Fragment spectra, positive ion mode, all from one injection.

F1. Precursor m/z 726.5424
strong (>30%): 57.0708 [C4H9+] 71.0863 [C5H11+] 85.1019 [C6H13+] 585.5246 [C39H69O3+]
medium (5-30%): 57.0344 [C3H5O+] 67.0550 [C5H7+] 69.0708 [C5H9+] 95.0861 [C7H11+] 337.2733 [C21H37O3+] 390.2784 586.5275
weak (<5%): 75.0449 79.0551 81.0705 [C6H9+] 83.0862 88.1126 [C5H14N+] 91.0548 107.0860 109.1018 119.0862 121.1014 330.2799 [C22H36NO+]
Call: Composition C41H77NO7P+; not identified further. Likely class: Glycerophospholipids. Estimated probability 0.96. RT 8.6 min.

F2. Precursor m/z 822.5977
strong (>30%): 184.0735 [C5H15NO4P+]
medium (5-30%): 86.0971 [C5H12N+] 125.0001 [C2H6O4P+] 185.0772 186.0779 822.6016 [C47H85NO8P+ (precursor)]
weak (<5%): 60.0816 71.0736 87.1003 763.5967 764.5943
Call: Composition C47H85NO8P+; not identified further. Estimated probability 0.99. RT 8.6 min.

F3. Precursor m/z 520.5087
strong (>30%): 264.2685 [C18H34N+]
medium (5-30%): 82.0658 [C5H8N+] 252.2684 [C17H34N+] 265.2723 282.2788 [C18H36NO+] 520.5098 [C34H66NO2+ (precursor)]
weak (<5%): 56.0503 67.0551 74.0969 79.0550 81.0705 83.0862 93.0705 95.0860 96.0813 109.1015 121.1014 236.2385 256.2636 283.2839 490.4990 502.4990
Call: Level 3: Cer 18:1;O2/16:0 | C34H67NO3 | [M+H-H2O]+. RT 8.8 min.

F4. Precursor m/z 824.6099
strong (>30%): 86.0971 [C5H12N+] 139.0156 [C3H8O4P+] 184.0735 [C5H15NO4P+] 198.0891 [C6H17NO4P+]
medium (5-30%): 60.0816 [C3H10N+] 125.0002 [C2H6O4P+] 185.0771 824.6201 [C47H87NO8P+ (precursor)]
weak (<5%): 71.0737 98.0971 113.0004 162.9566 186.0761 196.0734 291.0068 451.4565 684.5800
Call: Likely formula C47H86NO8P ([M+H]+, ion C47H87NO8P+). Estimated probability 0.94. RT 8.8 min.

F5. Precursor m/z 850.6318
strong (>30%): 184.0735 [C5H15NO4P+]
medium (5-30%): 86.0971 [C5H12N+] 125.0000 [C2H6O4P+] 146.9820 198.0891 [C6H17NO4P+] 568.3401 [C30H51NO7P+] 782.5676 [C44H81NO8P+]
weak (<5%): 60.0817 [C3H10N+] 71.0736 95.0860 104.1076 162.9559 185.0777 569.3414 783.5692 818.5993
Call: Likely formula C49H88NO8P ([M+H]+, ion C49H89NO8P+). Estimated probability 0.91. RT 8.9 min.

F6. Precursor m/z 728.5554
strong (>30%): 69.0707 [C5H9+] 83.0862 [C6H11+] 587.5406 [C39H71O3+]
medium (5-30%): 55.0551 [C4H7+] 57.0708 [C4H9+] 67.0549 [C5H7+] 71.0863 [C5H11+] 81.0705 [C6H9+] 95.0863 [C7H11+] 97.1018 [C7H13+] 111.1175 [C8H15+] 588.5417
weak (<5%): 52.0367 57.0344 68.9768 85.1016 [C6H13+] 98.9846 189.1650 372.8953 586.0554 636.9284 728.5541 [C41H79NO7P+ (precursor)]
Call: Composition C41H79NO7P+; not identified further. Likely class: Glycerophospholipids. Estimated probability 0.98. RT 9.0 min.

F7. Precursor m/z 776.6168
strong (>30%): 184.0734 [C5H15NO4P+]
medium (5-30%): 86.0971 [C5H12N+] 125.0001 [C2H6O4P+] 522.3557 [C26H53NO7P+]
weak (<5%): 60.0816 104.1075 185.0769 523.3589 718.5762 744.5896 776.6111 [C43H87NO8P+ (precursor)]
Call: PC 35:0, C43H86NO8P, [M+H]+; phosphatidylcholine by its class-specific fragments. RT 9.2 min.

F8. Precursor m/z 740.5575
strong (>30%): 86.0971 [C5H12N+] 146.9817 [C2H5NaO4P+] 740.5573 [C40H80NNaO7P+ (precursor)]
medium (5-30%): 57.0707 [C4H9+] 59.0612 67.0549 [C5H7+] 69.0343 [C4H5O+] 69.0707 [C5H9+] 74.0972 [C4H12N+] 79.0550 [C6H7+] 81.0707 [C6H9+] 83.0863 [C6H11+] 88.1127 [C5H14N+] 93.0703 [C7H9+] 95.0862 [C7H11+] 279.2686 681.4846 [C37H71NaO7P+]
weak (<5%): 71.0863 [C5H11+] 85.1018 [C6H13+] 97.0654 [C6H9O+] 135.1169 [C10H15+] 682.4749
Call: Likely formula C40H80NO7P ([M+Na]+, ion C40H80NNaO7P+). Estimated probability 0.91. RT 9.3 min.

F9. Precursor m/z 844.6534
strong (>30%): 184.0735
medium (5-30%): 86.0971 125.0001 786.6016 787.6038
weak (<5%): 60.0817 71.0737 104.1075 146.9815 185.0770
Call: Unknown. RT 9.3 min.

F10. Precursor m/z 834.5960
strong (>30%): 86.0971 [C5H12N+] 146.9819 [C2H5NaO4P+] 834.5984 [C46H86NNaO8P+ (precursor)]
medium (5-30%): 67.0550 [C5H7+] 71.0737 71.0863 [C5H11+] 79.0549 [C6H7+] 81.0706 [C6H9+] 93.0704 [C7H9+] 95.0860 [C7H11+] 107.0860 [C8H11+] 109.1016 [C8H13+] 184.0736 629.5523 651.5320 652.5375 775.5220 776.5247
weak (<5%): 85.1018 [C6H13+] 91.0548 121.1017 491.2546
Call: Composition C46H86NNaO8P+; not identified further. Likely class: Glycerophospholipids. Estimated probability 0.90. RT 9.5 min.

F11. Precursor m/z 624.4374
strong (>30%): 588.4600 [C30H57F3N7O+] 624.4366 [C30H58ClF3N7O+ (precursor)]
medium (5-30%): 59.0611 [C2H7N2+]
weak (<5%): 81.0705 [C6H9+] 88.1128 [C5H14N+] 104.0764 123.1166 207.0419 589.4667 [C30H58F3N7O+•]
Call: Best formula C30H57ClF3N7O as [M+H]+; not identified further. RT 9.9 min.

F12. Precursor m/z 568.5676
strong (>30%): 59.0613 283.2636 [C18H35O2+] 284.2953 [C18H38NO+] 312.3267 [C20H42NO+] 568.5671 [C36H74NO3+ (precursor)]
medium (5-30%): 57.0707 [C4H9+] 70.0659 88.0764 102.0919 285.2997 311.2951 [C20H39O2+]
weak (<5%): 71.0862 [C5H11+] 73.0291 [C3H5O2+] 85.1022 [C6H13+] 95.0864 [C7H11+] 97.1016 284.2673 302.3062 [C18H40NO2+] 312.2967 313.3305 477.5132 513.5575
Call: Composition C36H74NO3+; not identified further. Estimated probability 0.99. RT 10.0 min.

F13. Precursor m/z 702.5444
strong (>30%): 339.2895 [C21H39O3+] 364.2615 [C18H39NO4P+]
medium (5-30%): 57.0343 [C3H5O+] 57.0706 [C4H9+] 59.0613 67.0550 [C5H7+] 69.0706 [C5H9+] 81.0707 [C6H9+] 83.0863 [C6H11+] 95.0863 [C7H11+] 97.1017 [C7H13+] 109.1017 [C8H13+] 121.1016 [C9H13+] 184.0739 [C5H15NO4P+] 266.2834 313.2752 [C19H37O3+] 340.2930
weak (<5%): 55.0551 [C4H7+] 71.0863 93.0707 [C7H9+] 135.1174 [C10H15+] 561.5193
Call: Composition C39H77NO7P+; not identified further. Likely class: Glycerophospholipids. Estimated probability 0.99. RT 10.0 min.

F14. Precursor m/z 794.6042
strong (>30%): 57.0708 [C4H9+] 71.0864 [C5H11+] 86.0971 [C5H12N+] 146.9819 [C2H5NaO4P+] 735.5323 [C41H77NaO7P+] 794.6036 [C44H86NNaO7P+ (precursor)]
medium (5-30%): 57.0344 [C3H5O+] 67.0550 [C5H7+] 71.0739 81.0708 [C6H9+] 85.1020 [C6H13+] 184.0737 337.2750 589.5592 611.5414
weak (<5%): 69.0706 [C5H9+] 83.0862 91.0542 91.9355 95.0864 [C7H11+] 653.5493 736.5361
Call: [M+Na]+ of PC O-36:2, C44H86NO7P. Another ion of the same compound would help confirm this. Estimated probability 0.91. RT 10.1 min.

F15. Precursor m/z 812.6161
strong (>30%): 184.0735 [C5H15NO4P+]
medium (5-30%): 86.0971 [C5H12N+] 125.0001 [C2H6O4P+] 812.6138 [C46H87NO8P+ (precursor)]
weak (<5%): 60.0816 104.1074 116.1441 146.9817 185.0774
Call: [M+H]+ of PC 38:3, C46H86NO8P. Estimated probability 0.98. RT 10.2 min.

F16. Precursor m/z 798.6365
strong (>30%): 184.0735 [C5H15NO4P+]
medium (5-30%): 86.0971 [C5H12N+] 125.0001 [C2H6O4P+] 185.0768 798.6369 [C46H89NO7P+ (precursor)]
weak (<5%): 60.0816 91.9360 102.1283 104.1074 146.9818 162.9559 738.5173
Call: [M+H]+ of PC O-38:3, C46H88NO7P. Estimated probability 0.97. RT 10.3 min.

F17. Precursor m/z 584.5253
strong (>30%): 57.0707 [C4H9+] 71.0862 [C5H11+] 81.0706 [C6H9+] 83.0862 [C6H11+] 88.1128 95.0860 [C7H11+] 311.2581 [C19H35O3+] 313.2736 [C19H37O3+] 549.4883 [C35H65O4+]
medium (5-30%): 57.0344 [C3H5O+] 59.0612 67.0550 [C5H7+] 69.0706 [C5H9+] 73.0291 [C3H5O2+] 74.0972 85.1019 [C6H13+] 97.1020 [C7H13+] 109.1017 [C8H13+] 135.1170 [C10H15+] 285.2428 [C17H33O3+] 339.2895 [C21H39O3+] 550.4919
Call: Composition C35H70NO5+; not identified further. Likely class: Glycerolipids. Estimated probability 1.00. RT 10.3 min.

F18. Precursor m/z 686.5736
strong (>30%): 67.0551 [C5H7+] 69.0708 [C5H9+] 81.0707 [C6H9+] 93.0705 [C7H9+] 95.0861 [C7H11+] 339.2893 [C21H39O3+] 387.2895 [C25H39O3+]
medium (5-30%): 57.0707 [C4H9+] 71.0863 [C5H11+] 73.0475 79.0548 [C6H7+] 83.0863 [C6H11+] 91.0583 107.0860 [C8H11+] 109.1017 [C8H13+] 121.1016 [C9H13+] 131.0860 [C10H11+] 145.1016 [C11H13+] 173.1333 [C13H17+] 313.2531 [C22H33O+] 651.5365 [C43H71O4+] 669.5406
Call: diacylglycerol; DG 18:1_22:5; C43H72O5; [M+NH4]+. RT 10.4 min.

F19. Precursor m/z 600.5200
strong (>30%): 57.0708 [C4H9+] 59.0612 71.0863 [C5H11+] 81.0706 [C6H9+] 85.1018 [C6H13+] 95.0861 [C7H11+] 383.3146 [C23H43O4+] 411.3472 [C25H47O4+]
medium (5-30%): 67.0550 [C5H7+] 88.1126 109.1018 [C8H13+] 137.1328 [C10H17+] 155.1434 [C10H19O+] 183.1756 [C12H23O+] 266.7002 412.3506 439.3726
weak (<5%): 74.0972 102.1288 166.1583 509.7363 523.6647
Call: Composition C35H70NO6+; not identified further. Likely class: Glycerolipids. Estimated probability 1.00. RT 10.5 min.

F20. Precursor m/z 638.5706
strong (>30%): 59.0612 67.0550 [C5H7+] 74.0973 81.0704 [C6H9+] 88.1128 95.0861 [C7H11+] 410.2039
medium (5-30%): 55.0551 [C4H7+] 57.0707 [C4H9+] 69.0706 [C5H9+] 82.0742 83.0862 [C6H11+] 102.1285 109.1011 [C8H13+] 264.2658 337.2745 [C21H37O3+] 338.2794 339.2899 [C21H39O3+] 340.2928 365.9418 602.5195 603.5286
Call: Composition C39H76NO5+; not identified further. Likely class: Glycerolipids. Estimated probability 0.95. RT 10.5 min.

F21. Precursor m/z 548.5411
strong (>30%): 88.1128 [C5H14N+] 102.1283 [C6H16N+] 264.2687 [C18H34N+]
medium (5-30%): 59.0614 82.0661 [C5H8N+] 236.2379 [C16H30N+] 252.2697 [C17H34N+] 265.2733 282.2791 [C18H36NO+] 548.5396 [C36H70NO2+ (precursor)]
weak (<5%): 57.0708 67.0552 71.0865 79.0552 81.0710 85.1023 109.1024 121.1017 224.2374 366.7347 448.9150 530.5310
Call: Composition C36H70NO2+; not identified further. Likely class: Sphingolipids. Estimated probability 1.00. RT 10.5 min.

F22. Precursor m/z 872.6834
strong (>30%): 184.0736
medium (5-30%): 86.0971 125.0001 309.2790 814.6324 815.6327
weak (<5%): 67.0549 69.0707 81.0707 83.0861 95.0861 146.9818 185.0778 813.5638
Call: No annotation. RT 10.6 min.

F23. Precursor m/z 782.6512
strong (>30%): 262.2530 [C18H32N+]
medium (5-30%): 81.0706 [C6H9+] 82.0658 [C5H8N+] 86.0970 [C5H12N+] 184.0735 [C9H12O4+•] 250.2529 [C17H32N+] 263.2567 280.2636 [C18H34NO+] 602.5873 [C40H76NO2+] 764.6411 [C46H86NO7+] 765.6447
weak (<5%): 59.0612 67.0551 [C5H7+] 79.0549 93.0705 95.0860 125.0000 146.9820 264.2683 390.3081 584.5781 [C40H74NO+] 603.5906
Call: Likely formula C46H87NO8 ([M+H]+, ion C46H88NO8+). Likely class: Sphingolipids. Estimated probability 0.99. RT 10.7 min.

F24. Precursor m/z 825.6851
strong (>30%): 184.0734 [C5H15NO4P+]
medium (5-30%): 86.0971 [C5H12N+] 125.0001 [C2H6O4P+]
weak (<5%): 60.0816 71.0738 104.1074 146.9818 185.0770 825.6830 [C48H94N2O6P+ (precursor)]
Call: Composition C48H94N2O6P+; not identified further. Estimated probability 0.99. RT 10.7 min.

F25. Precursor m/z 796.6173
strong (>30%): 57.0708 [C4H9+] 71.0863 [C5H11+] 85.1019 [C6H13+] 86.0971 [C5H12N+] 146.9818 [C2H5NaO4P+] 184.0735 737.5456 [C41H79NaO7P+] 796.6197 [C44H88NNaO7P+ (precursor)]
medium (5-30%): 57.0344 [C3H5O+] 59.0612 71.0736 125.0004 339.2909 591.5711 613.5592 738.5555
weak (<5%): 67.0551 69.0707 [C5H9+] 83.0862 [C6H11+] 87.1005 91.9300 97.1016 [C7H13+]
Call: [M+Na]+ of PC O-36:1, C44H88NO7P. Another ion of the same compound would help confirm this. Estimated probability 0.92. RT 10.8 min.

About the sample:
Organism: Homo sapiens
Material: plasma
Extract: chloroform/methanol (2:1)
Title: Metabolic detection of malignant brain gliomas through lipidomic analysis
